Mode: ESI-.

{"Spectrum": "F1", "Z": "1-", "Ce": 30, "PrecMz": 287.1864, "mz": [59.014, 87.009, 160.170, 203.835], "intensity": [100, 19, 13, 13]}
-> Ion formula C15H27O5-; adduct and structure open. It comes off at 1652 s.
Peak formulas, by exact mass: 59.014 C2H3O2-; 87.009 C3H3O3-

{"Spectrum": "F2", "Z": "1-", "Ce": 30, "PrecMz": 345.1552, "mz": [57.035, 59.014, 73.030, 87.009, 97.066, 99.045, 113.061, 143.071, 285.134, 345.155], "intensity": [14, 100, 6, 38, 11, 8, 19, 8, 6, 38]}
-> Ion formula C16H25O8-; adduct and structure open. It comes off at 1653 s.
Peak formulas, by exact mass: 57.035 C3H5O-; 59.014 C2H3O2-; 73.030 C3H5O2-; 87.009 C3H3O3-; 97.066 C6H9O-; 99.045 C5H7O2-; 113.061 C6H9O2-; 143.071 C7H11O3-; 285.134 C14H21O6- loss of C2H4O2; 345.155 C16H25O8- (precursor)

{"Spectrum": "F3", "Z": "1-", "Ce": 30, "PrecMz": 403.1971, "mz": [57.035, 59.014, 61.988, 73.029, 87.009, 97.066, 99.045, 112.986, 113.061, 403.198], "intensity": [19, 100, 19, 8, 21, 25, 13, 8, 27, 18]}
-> Best ion formula, uncertain: C19H31O9-. It comes off at 1654 s.
Peak formulas, by exact mass: 57.035 C3H5O-; 59.014 C2H3O2-; 73.029 C3H5O2-; 87.009 C3H3O3-; 97.066 C6H9O-; 99.045 C5H7O2-; 113.061 C6H9O2-; 403.198 C19H31O9- (precursor)

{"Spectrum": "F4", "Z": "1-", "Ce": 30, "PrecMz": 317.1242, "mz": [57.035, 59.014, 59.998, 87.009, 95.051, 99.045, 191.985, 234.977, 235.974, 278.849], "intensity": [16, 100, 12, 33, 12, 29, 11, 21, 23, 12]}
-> Ion formula C14H21O8-; adduct and structure open. Another ion of the same compound would help confirm this. It comes off at 1654 s.
Peak formulas, by exact mass: 57.035 C3H5O-; 59.014 C2H3O2-; 87.009 C3H3O3-; 95.051 C6H7O-; 99.045 C5H7O2-

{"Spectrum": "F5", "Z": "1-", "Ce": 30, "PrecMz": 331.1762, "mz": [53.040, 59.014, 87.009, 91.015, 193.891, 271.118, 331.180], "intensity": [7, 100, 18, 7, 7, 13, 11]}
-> Ion formula C16H27O7-; adduct and structure open. It comes off at 1654 s.
Peak formulas, by exact mass: 53.040 C4H5-; 59.014 C2H3O2-; 87.009 C3H3O3-; 271.118 C13H19O6- loss of C3H8O; 331.180 C16H27O7- (precursor)

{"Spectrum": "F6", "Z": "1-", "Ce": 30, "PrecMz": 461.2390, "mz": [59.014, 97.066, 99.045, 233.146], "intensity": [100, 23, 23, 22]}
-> Ion formula C22H37O10-; adduct and structure open. It comes off at 1654 s.
Peak formulas, by exact mass: 59.014 C2H3O2-; 97.066 C6H9O-; 99.045 C5H7O2-

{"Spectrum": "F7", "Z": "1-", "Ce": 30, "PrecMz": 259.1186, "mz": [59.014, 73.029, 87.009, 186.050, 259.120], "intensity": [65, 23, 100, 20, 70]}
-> Ion formula C12H19O6-; adduct and structure open. It comes off at 1655 s.
Peak formulas, by exact mass: 59.014 C2H3O2-; 73.029 C3H5O2- loss of C9H14O4; 87.009 C3H3O3- loss of C9H16O3; 259.120 C12H19O6- (precursor)

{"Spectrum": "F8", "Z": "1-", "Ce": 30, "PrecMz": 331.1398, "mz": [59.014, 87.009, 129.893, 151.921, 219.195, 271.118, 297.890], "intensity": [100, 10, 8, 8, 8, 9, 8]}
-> Ion formula C15H23O8-; adduct and structure open. It comes off at 1655 s.
Peak formulas, by exact mass: 59.014 C2H3O2-; 87.009 C3H3O3-

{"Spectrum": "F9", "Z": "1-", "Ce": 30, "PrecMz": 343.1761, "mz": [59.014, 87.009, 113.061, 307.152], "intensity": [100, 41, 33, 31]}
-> Ion formula C17H27O7-; adduct and structure open. It comes off at 1655 s.
Peak formulas, by exact mass: 59.014 C2H3O2-; 87.009 C3H3O3-; 113.061 C6H9O2-

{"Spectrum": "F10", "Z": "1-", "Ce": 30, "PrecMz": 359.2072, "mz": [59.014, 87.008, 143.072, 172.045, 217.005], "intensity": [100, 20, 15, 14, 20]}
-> Ion formula C18H31O7-; adduct and structure open. It comes off at 1656 s.
Peak formulas, by exact mass: 59.014 C2H3O2-; 87.008 C3H3O3-; 143.072 C7H11O3-

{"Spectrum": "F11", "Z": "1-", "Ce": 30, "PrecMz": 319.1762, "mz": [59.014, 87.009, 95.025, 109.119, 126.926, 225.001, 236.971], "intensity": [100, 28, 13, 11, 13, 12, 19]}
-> Ion formula C15H27O7-; adduct and structure open. Another ion of the same compound would help confirm this. It comes off at 1656 s.
Peak formulas, by exact mass: 59.014 C2H3O2-; 87.009 C3H3O3-

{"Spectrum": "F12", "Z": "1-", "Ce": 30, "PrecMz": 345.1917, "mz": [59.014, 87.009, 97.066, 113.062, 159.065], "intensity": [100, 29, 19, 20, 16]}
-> Ion formula C17H29O7-; adduct and structure open. It comes off at 1656 s.
Peak formulas, by exact mass: 59.014 C2H3O2-; 87.009 C3H3O3-; 97.066 C6H9O-; 113.062 C6H9O2-

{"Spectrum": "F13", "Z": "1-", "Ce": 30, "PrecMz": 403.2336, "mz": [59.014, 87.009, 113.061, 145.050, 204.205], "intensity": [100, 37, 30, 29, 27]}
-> Ion formula C20H35O8-; adduct and structure open. It comes off at 1657 s.
Peak formulas, by exact mass: 59.014 C2H3O2-; 87.009 C3H3O3-; 113.061 C6H9O2-; 145.050 C6H9O4-

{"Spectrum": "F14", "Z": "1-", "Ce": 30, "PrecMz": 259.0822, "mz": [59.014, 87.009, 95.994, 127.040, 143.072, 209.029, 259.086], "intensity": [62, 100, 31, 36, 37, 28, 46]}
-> Ion formula C11H15O7-; adduct and structure open. It comes off at 1657 s.
Peak formulas, by exact mass: 59.014 C2H3O2-; 87.009 C3H3O3- loss of C8H12O4; 127.040 C6H7O3- loss of C5H8O4; 143.072 C7H11O3- loss of C4H4O4

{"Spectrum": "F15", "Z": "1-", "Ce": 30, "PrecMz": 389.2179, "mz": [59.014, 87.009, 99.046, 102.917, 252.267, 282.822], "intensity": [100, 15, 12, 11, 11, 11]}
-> Ion formula C19H33O8-; adduct and structure open. It comes off at 1657 s.
Peak formulas, by exact mass: 59.014 C2H3O2-; 87.009 C3H3O3-; 99.046 C5H7O2-

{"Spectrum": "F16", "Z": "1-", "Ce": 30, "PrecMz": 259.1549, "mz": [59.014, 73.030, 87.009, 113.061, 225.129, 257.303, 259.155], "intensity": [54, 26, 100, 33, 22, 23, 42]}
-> Ion formula C13H23O5-; adduct and structure open. It comes off at 1657 s.
Peak formulas, by exact mass: 59.014 C2H3O2-; 73.030 C3H5O2- loss of C10H18O3; 87.009 C3H3O3- loss of C10H20O2; 113.061 C6H9O2- loss of C7H14O3; 259.155 C13H23O5- (precursor)

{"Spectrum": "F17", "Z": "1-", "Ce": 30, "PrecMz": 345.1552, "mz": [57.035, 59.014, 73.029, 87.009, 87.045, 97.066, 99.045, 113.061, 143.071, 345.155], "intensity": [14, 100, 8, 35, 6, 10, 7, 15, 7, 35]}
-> Ion formula C16H25O8-; adduct and structure open. It comes off at 1658 s.
Peak formulas, by exact mass: 57.035 C3H5O-; 59.014 C2H3O2-; 73.029 C3H5O2-; 87.009 C3H3O3-; 87.045 C4H7O2-; 97.066 C6H9O-; 99.045 C5H7O2-; 113.061 C6H9O2-; 143.071 C7H11O3-; 345.155 C16H25O8- (precursor)

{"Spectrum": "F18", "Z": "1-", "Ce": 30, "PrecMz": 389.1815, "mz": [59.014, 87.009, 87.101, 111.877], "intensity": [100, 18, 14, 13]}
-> Ion formula C18H29O9-; adduct and structure open. It comes off at 1659 s.
Peak formulas, by exact mass: 59.014 C2H3O2-; 87.009 C3H3O3-

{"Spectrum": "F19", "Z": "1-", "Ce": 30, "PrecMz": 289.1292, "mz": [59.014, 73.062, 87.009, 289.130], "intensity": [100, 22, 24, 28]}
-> Ion formula C13H21O7-; adduct and structure open. It comes off at 1659 s.
Peak formulas, by exact mass: 59.014 C2H3O2-; 87.009 C3H3O3-; 289.130 C13H21O7- (precursor)

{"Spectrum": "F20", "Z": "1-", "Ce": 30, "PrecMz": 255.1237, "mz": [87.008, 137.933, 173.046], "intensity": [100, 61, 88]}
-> Ion formula C13H19O5-; adduct and structure open. It comes off at 1660 s.
Peak formulas, by exact mass: 87.008 C3H3O3- loss of C10H16O2; 173.046 C7H9O5- loss of C6H10

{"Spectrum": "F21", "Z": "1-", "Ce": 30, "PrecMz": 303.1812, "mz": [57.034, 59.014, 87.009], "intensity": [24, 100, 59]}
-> Ion formula C15H27O6-; adduct and structure open. It comes off at 1660 s.
Peak formulas, by exact mass: 57.034 C3H5O-; 59.014 C2H3O2-; 87.009 C3H3O3-

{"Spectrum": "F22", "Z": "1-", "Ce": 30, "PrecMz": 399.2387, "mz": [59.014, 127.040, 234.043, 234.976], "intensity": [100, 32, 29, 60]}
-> Ion formula C21H35O7-; adduct and structure open. It comes off at 1660 s.
Peak formulas, by exact mass: 59.014 C2H3O2-; 127.040 C6H7O3-

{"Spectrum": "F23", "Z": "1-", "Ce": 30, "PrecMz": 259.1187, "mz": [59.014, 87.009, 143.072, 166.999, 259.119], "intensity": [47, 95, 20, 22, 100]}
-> Ion formula C12H19O6-; adduct and structure open. It comes off at 1660 s.
Possible structures for C12H20O6 [M-H]- (probability): 8-[(2S,4S)-2,4-dihydroxy-3-oxooxolan-2-yl]octanoic acid, O=C(O)CCCCCCCC1(O)OCC(O)C1=O: 0.17; none of these: 0.83
Peak formulas, by exact mass: 59.014 C2H3O2-; 87.009 C3H3O3- loss of C9H16O3; 143.072 C7H11O3- loss of C5H8O3; 259.119 C12H19O6- (precursor)

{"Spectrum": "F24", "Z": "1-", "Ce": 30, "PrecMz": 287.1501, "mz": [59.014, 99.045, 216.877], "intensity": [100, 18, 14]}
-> Ion formula C14H23O6-; adduct and structure open. It comes off at 1661 s.
Peak formulas, by exact mass: 59.014 C2H3O2-; 99.045 C5H7O2- loss of C9H16O4

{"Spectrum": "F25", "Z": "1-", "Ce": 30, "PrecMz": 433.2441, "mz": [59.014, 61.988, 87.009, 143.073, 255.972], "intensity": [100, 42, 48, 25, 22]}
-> Ion formula C21H37O9-; adduct and structure open. Another ion of the same compound would help confirm this. It comes off at 1661 s.
Peak formulas, by exact mass: 59.014 C2H3O2-; 87.009 C3H3O3-

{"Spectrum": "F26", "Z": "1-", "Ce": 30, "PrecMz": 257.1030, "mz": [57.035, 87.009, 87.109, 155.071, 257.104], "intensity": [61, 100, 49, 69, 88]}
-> Ion formula C12H17O6-; adduct and structure open. It comes off at 1662 s.
Peak formulas, by exact mass: 57.035 C3H5O-; 87.009 C3H3O3- loss of C9H14O3; 155.071 C8H11O3- loss of C4H6O3; 257.104 C12H17O6- (precursor)

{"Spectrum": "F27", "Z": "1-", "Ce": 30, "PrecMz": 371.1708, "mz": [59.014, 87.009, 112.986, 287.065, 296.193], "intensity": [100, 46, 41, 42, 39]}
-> Ion formula C18H27O8-; adduct and structure open. It comes off at 1663 s.
Peak formulas, by exact mass: 59.014 C2H3O2-; 87.009 C3H3O3-

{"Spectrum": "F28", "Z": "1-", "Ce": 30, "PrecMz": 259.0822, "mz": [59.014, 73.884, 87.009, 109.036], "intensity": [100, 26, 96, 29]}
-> Ion formula C11H15O7-; adduct and structure open. It comes off at 1663 s.
Peak formulas, by exact mass: 59.014 C2H3O2-; 87.009 C3H3O3- loss of C8H12O4

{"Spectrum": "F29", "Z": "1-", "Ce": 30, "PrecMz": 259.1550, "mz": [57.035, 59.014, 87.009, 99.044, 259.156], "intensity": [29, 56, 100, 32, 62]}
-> Ion formula C13H23O5-; adduct and structure open. It comes off at 1664 s.
Peak formulas, by exact mass: 57.035 C3H5O-; 59.014 C2H3O2-; 87.009 C3H3O3- loss of C10H20O2; 99.044 C5H7O2- loss of C8H16O3; 259.156 C13H23O5- (precursor)

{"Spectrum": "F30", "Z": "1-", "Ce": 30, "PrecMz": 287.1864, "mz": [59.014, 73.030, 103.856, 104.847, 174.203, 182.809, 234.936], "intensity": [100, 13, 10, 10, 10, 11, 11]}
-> Ion formula C15H27O5-; adduct and structure open. It comes off at 1664 s.
Peak formulas, by exact mass: 59.014 C2H3O2-; 73.030 C3H5O2-

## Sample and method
Species: Caenorhabditis elegans
MS platform: Thermo Orbitrap ID-X Tribrid
Preparation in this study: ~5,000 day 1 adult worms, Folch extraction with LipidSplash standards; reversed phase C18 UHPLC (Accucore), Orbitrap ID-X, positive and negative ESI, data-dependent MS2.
Sample metadata: method: negative mode lipidomics, C18; genotype: osm-8(dr170) mutant; medium: NGM plates with OP50, 51 mM NaCl; material: whole worms (day 1 adults); time: day 1 adult
Project: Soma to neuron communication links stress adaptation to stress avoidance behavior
